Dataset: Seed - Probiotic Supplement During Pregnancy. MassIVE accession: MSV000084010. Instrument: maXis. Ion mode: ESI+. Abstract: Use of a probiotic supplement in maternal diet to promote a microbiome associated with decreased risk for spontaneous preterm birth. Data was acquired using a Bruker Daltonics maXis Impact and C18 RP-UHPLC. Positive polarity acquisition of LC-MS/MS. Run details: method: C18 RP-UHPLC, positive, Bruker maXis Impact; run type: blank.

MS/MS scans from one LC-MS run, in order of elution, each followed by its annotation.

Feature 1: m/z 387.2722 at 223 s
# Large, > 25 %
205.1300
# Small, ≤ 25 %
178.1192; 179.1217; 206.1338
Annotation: Composition C20H36N4NaO2+; not identified further.
Fragment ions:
m/z 205.1300 C10H18N2NaO+

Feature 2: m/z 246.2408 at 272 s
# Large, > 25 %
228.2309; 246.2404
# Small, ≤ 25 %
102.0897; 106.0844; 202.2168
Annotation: Composition C14H32NO2+; not identified further.
Chance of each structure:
Myristic acid, CCCCCCCCCCCCCC(=O)O as [M+NH4]+ 22%
2-[decyl(2-hydroxyethyl)amino]ethanol, CCCCCCCCCCN(CCO)CCO as [M+H]+ 9%
other 69%
Fragment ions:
m/z 246.2404 C14H32NO2+ (precursor)
m/z 228.2309 C14H30NO+ loss of H2O
m/z 202.2168 C12H28NO+ loss of C2H4O
m/z 102.0897 C5H12NO+

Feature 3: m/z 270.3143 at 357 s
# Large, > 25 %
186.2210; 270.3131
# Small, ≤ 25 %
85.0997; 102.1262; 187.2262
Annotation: Composition C18H40N+; not identified further.
Fragment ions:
m/z 270.3131 C18H40N+ (precursor)
m/z 186.2210 C12H28N+ loss of C6H12
m/z 102.1262 C6H16N+
m/z 85.0997 C6H13+

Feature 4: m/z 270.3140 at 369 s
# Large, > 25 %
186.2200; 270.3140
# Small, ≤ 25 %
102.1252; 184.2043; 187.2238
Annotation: Composition C18H40N+; not identified further. Class: Organonitrogen compounds.
Fragment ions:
m/z 270.3140 C18H40N+ (precursor)
m/z 186.2200 C12H28N+ loss of C6H12
m/z 184.2043 C12H26N+ loss of C6H14

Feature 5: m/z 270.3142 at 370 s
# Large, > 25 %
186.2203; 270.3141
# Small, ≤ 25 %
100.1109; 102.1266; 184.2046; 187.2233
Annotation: Composition C18H40N+; not identified further. Class: Organonitrogen compounds.
Fragment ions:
m/z 270.3141 C18H40N+ (precursor)
m/z 186.2203 C12H28N+ loss of C6H12
m/z 184.2046 C12H26N+ loss of C6H14
m/z 102.1266 C6H16N+

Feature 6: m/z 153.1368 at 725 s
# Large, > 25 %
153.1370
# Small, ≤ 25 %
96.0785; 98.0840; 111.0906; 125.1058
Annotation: Composition C9H17N2+; not identified further. Class: Azepanes.
Fragment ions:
m/z 153.1370 C9H17N2+ (precursor)
m/z 125.1058 C7H13N2+ loss of C2H4
m/z 111.0906 C6H11N2+ loss of C3H6
